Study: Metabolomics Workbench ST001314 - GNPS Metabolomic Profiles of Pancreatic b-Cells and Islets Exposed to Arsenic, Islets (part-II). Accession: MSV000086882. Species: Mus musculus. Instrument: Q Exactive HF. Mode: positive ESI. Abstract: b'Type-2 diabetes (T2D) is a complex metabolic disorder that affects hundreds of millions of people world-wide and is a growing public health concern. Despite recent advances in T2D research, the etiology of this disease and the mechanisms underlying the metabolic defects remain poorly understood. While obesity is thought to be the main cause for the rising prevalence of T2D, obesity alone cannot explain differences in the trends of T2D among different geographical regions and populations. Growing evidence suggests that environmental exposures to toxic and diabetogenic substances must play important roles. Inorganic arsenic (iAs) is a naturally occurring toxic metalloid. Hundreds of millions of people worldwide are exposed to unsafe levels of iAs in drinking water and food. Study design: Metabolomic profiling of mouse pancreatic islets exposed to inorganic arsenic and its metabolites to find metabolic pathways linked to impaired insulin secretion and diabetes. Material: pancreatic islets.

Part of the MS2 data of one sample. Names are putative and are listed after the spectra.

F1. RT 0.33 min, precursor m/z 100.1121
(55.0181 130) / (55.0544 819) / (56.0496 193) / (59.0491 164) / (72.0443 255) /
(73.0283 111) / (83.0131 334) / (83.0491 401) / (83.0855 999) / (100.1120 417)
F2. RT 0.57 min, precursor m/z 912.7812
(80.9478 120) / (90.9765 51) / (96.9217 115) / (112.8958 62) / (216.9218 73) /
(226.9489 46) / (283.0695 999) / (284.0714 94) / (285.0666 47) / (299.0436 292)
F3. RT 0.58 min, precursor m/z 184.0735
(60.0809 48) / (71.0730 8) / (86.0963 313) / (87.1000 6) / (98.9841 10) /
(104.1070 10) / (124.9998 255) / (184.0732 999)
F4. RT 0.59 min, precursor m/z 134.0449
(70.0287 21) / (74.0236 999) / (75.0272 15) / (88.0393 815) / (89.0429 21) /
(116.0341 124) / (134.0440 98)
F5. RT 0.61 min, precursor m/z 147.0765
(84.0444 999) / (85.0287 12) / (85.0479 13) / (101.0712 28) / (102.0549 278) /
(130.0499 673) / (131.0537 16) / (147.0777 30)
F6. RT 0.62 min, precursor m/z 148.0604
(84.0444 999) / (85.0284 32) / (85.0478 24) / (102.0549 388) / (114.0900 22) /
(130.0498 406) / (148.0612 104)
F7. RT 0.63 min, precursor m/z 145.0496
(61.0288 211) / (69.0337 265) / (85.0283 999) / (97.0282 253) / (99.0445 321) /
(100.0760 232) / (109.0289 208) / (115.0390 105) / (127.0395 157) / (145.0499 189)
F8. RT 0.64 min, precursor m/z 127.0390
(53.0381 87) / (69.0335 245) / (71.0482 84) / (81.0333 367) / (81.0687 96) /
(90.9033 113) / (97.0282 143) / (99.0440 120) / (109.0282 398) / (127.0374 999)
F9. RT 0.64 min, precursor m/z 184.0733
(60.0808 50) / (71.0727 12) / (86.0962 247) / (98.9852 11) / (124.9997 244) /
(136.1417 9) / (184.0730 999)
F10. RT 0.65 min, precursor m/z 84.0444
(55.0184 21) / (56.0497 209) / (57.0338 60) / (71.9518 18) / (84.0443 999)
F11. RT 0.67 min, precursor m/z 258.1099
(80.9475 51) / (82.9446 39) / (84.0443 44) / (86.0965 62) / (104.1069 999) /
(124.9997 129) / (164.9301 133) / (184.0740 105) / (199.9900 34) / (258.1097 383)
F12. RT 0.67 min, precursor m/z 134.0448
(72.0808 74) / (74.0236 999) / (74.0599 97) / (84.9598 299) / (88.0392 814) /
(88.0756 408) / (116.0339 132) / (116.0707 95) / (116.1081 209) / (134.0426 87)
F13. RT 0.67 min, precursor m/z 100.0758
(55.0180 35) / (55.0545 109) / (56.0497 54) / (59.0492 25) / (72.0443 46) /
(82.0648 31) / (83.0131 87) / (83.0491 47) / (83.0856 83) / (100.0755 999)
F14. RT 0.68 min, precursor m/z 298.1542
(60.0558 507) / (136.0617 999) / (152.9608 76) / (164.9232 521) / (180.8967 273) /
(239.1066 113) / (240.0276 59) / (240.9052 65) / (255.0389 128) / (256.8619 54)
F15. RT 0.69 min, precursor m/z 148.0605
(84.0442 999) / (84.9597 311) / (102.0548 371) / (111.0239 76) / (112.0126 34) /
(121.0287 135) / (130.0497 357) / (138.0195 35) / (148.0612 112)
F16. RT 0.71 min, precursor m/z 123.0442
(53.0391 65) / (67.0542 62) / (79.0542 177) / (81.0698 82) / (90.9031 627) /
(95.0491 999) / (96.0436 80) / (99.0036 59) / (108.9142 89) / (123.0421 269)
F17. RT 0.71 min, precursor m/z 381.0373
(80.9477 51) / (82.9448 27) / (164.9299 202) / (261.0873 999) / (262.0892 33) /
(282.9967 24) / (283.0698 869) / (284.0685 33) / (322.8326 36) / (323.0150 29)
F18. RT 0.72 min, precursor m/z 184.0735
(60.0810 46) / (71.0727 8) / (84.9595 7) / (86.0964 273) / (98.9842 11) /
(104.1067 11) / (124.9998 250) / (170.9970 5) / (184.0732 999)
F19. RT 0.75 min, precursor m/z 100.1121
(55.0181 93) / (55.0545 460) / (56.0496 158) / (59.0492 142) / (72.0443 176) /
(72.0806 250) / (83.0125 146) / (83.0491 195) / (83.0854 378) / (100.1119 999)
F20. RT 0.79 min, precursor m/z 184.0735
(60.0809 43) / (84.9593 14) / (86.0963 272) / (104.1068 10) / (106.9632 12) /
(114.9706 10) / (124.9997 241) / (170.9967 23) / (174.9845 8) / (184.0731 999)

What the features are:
F1 (100.1121): C6H14N+; most likely C6H13N as [M+H]+. No structure assigned. Confidence 0.96.
Peak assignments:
- 100.1120 = C6H14N+ precursor
- 83.0855 = C6H11+ (NH3 lost)
- 56.0496 = C3H6N+ (C3H8 lost)
- 55.0544 = C4H7+ (C2H7N lost)
Chance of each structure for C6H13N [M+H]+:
- Cyclohexylamine, NC1CCCCC1, p=0.40
- none of these, p=0.60
F2 (912.7812): No annotation.
F3 (184.0735): Putatively Phosphocholine (C5H15NO4P, [M]+): C[N+](C)(C)CCOP(=O)(O)O Regioisomers cannot be ruled out by MS2.
Peak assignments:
- 184.0732 = C5H15NO4P+ precursor
- 124.9998 = C2H6O4P+ (C3H9N lost)
- 104.1070 = C5H14NO+ choline
- 98.9841 = H4O4P+ (C5H11N lost)
- 86.0963 = C5H12N+ (H3PO4 lost)
- 60.0809 = C3H10N+ protonated trimethylamine
F4 (134.0449): [M+H]+ of C4H7NO4: Aspartic acid, NC(CC(=O)O)C(=O)O.
Peak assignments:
- 134.0440 = C4H8NO4+ precursor
- 116.0341 = C4H6NO3+ (H2O lost)
- 88.0393 = C3H6NO2+ (CH2O2 lost)
- 74.0236 = C2H4NO2+ (C2H4O2 lost)
Chance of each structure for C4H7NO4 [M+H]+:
- Aspartic acid, NC(CC(=O)O)C(=O)O, p=0.97
- none of these, p=0.03
F5 (147.0765): [M+H]+ of C5H10N2O3: Glutamine, NC(=O)CCC(N)C(=O)O. Confidence 0.91.
Peak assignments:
- 147.0777 = C5H11N2O3+ precursor
- 130.0499 = C5H8NO3+ (NH3 lost)
- 102.0549 = C4H8NO2+ (CH3NO lost)
- 84.0444 = C4H6NO+ (CH5NO2 lost)
Chance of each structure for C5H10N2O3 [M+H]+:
- Glutamine, NC(=O)CCC(N)C(=O)O, p=0.91
- none of these, p=0.09
F6 (148.0604): Ion formula C5H10NO4+; adduct and structure open. May be an in-source fragment. Confidence 1.00.
Peak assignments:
- 148.0612 = C5H10NO4+ precursor
- 130.0498 = C5H8NO3+ (H2O lost)
- 102.0549 = C4H8NO2+ (CH2O2 lost)
- 84.0444 = C4H6NO+ (CH2O2 + H2O lost)
F7 (145.0496): Ion formula C6H9O4+; adduct and structure open.
Peak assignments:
- 145.0499 = C6H9O4+ precursor
- 127.0395 = C6H7O3+ (H2O lost)
- 115.0390 = C5H7O3+ (CH2O lost)
- 109.0289 = C6H5O2+ (2 H2O lost)
- 99.0445 = C5H7O2+ (CH2O2 lost)
- 97.0282 = C5H5O2+ (CH4O2 lost)
- 85.0283 = C4H5O2+ (C2H4O2 lost)
- 69.0337 = C4H5O+ (C2H4O3 lost)
- 61.0288 = C2H5O2+ (C4H4O2 lost)
F8 (127.0390): Ion formula C6H7O3+; adduct and structure open. Confidence 0.98.
Peak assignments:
- 127.0374 = C6H7O3+ precursor
- 109.0282 = C6H5O2+ (H2O lost)
- 99.0440 = C5H7O2+ (CO lost)
- 97.0282 = C5H5O2+ (CH2O lost)
- 81.0333 = C5H5O+ (CH2O2 lost)
- 71.0482 = C4H7O+ (C2O2 lost)
- 69.0335 = C4H5O+ (C2H2O2 lost)
- 53.0381 = C4H5+ (C2H2O3 lost)
F9 (184.0733): Ion formula C7H15KNO2+; adduct and structure open. Another ion of the same compound would help confirm this.
Peak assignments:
- 184.0730 = C7H15KNO2+ precursor
- 124.9997 = C4H6KO2+ (C3H9N lost)
- 98.9852 = C2H4KO2+ (C5H11N lost)
- 86.0962 = C5H12N+ (C2H3KO2 lost)
- 60.0808 = C3H10N+ (C4H5KO2 lost)
F10 (84.0444): Ion formula C4H6NO+; adduct and structure open. May be an in-source fragment. Confidence 1.00.
Peak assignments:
- 84.0443 = C4H6NO+ precursor
- 57.0338 = C3H5O+ (HCN lost)
- 56.0497 = C3H6N+ (CO lost)
- 55.0184 = C3H3O+ (CH3N lost)
F11 (258.1099): Level 2: Glycero-3-phosphocholine | C8H20NO6P | [M+H]+ | C[N+](C)(C)CCOP(=O)([O-])OCC(O)CO.
Peak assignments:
- 258.1097 = C8H21NO6P+ precursor
- 184.0740 = C5H15NO4P+ (C3H6O2 lost)
- 124.9997 = C2H6O4P+ (C6H15NO2 lost)
- 104.1069 = C5H14NO+ (C3H7O5P lost)
- 86.0965 = C5H12N+ (C3H9O6P lost)
F12 (134.0448): [M+H]+ of C4H7NO4: Aspartic acid, NC(CC(=O)O)C(=O)O. Class: Carboxylic acids and derivatives.
Peak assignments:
- 116.0339 = C4H6NO3+ (H2O lost)
- 88.0392 = C3H6NO2+ (CH2O2 lost)
- 74.0236 = C2H4NO2+ (C2H4O2 lost)
Chance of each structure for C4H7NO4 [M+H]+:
- Aspartic acid, NC(CC(=O)O)C(=O)O, p=0.94
- none of these, p=0.06
F13 (100.0758): Ion formula C5H10NO+; adduct and structure open.
Peak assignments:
- 100.0755 = C5H10NO+ precursor
- 83.0491 = C5H7O+ (NH3 lost)
- 82.0648 = C5H8N+ (H2O lost)
- 72.0443 = C3H6NO+ (C2H4 lost)
- 59.0492 = C3H7O+ (C2H3N lost)
- 56.0497 = C3H6N+ (C2H4O lost)
- 55.0545 = C4H7+ (CH3NO lost)
- 55.0180 = C3H3O+ (C2H7N lost)
F14 (298.1542): No annotation.
F15 (148.0605): Ion formula C5H10NO4+; adduct and structure open. Class: Carboxylic acids and derivatives. May be an in-source fragment.
Peak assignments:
- 148.0612 = C5H10NO4+ precursor
- 130.0497 = C5H8NO3+ (H2O lost)
- 102.0548 = C4H8NO2+ (CH2O2 lost)
- 84.0442 = C4H6NO+ (CH2O2 + H2O lost)
F16 (123.0442): C7H7O2+; most likely C7H6O2 as [M+H]+. No structure assigned.
Peak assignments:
- 95.0491 = C6H7O+ (CO lost)
- 79.0542 = C6H7+ (CO2 lost)
- 67.0542 = C5H7+ (C2O2 lost)
- 53.0391 = C4H5+ (C3H2O2 lost)
Chance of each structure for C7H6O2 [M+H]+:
- 4-hydroxybenzaldehyde, O=Cc1ccc(O)cc1, p=0.12
- 3-Hydroxybenzaldehyde, O=Cc1cccc(O)c1, p=0.08
- 2-Hydroxybenzaldehyde, O=Cc1ccccc1O, p=0.04
- none of these, p=0.76
F17 (381.0373): Not annotated.
F18 (184.0735): [M]+, C5H15NO4P, C[N+](C)(C)CCOP(=O)(O)O, Phosphocholine [level 2].
Peak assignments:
- 184.0732 = C5H15NO4P+ precursor
- 124.9998 = C2H6O4P+ (C3H9N lost)
- 104.1067 = C5H14NO+ choline
- 98.9842 = H4O4P+ (C5H11N lost)
- 86.0964 = C5H12N+ (H3PO4 lost)
- 60.0810 = C3H10N+ protonated trimethylamine
F19 (100.1121): C6H14N+; most likely C6H13N as [M+H]+. No structure assigned. Class: Organonitrogen compounds.
Peak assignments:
- 100.1119 = C6H14N+ precursor
- 83.0854 = C6H11+ (NH3 lost)
- 72.0806 = C4H10N+ (C2H4 lost)
- 56.0496 = C3H6N+ (C3H8 lost)
- 55.0545 = C4H7+ (C2H7N lost)
Chance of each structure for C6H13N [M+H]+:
- Cyclohexylamine, NC1CCCCC1, p=0.40
- none of these, p=0.60
F20 (184.0735): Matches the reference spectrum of Phosphocholine. Formula C5H14NO4P, ion [M+H]+, structure C[N+](C)(C)CCOP(=O)([O-])O.
Peak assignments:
- 184.0731 = C5H15NO4P+ precursor
- 124.9997 = C2H6O4P+ (C3H9N lost)
- 104.1068 = C5H14NO+ choline
- 86.0963 = C5H12N+ (H3PO4 lost)
- 60.0809 = C3H10N+ protonated trimethylamine
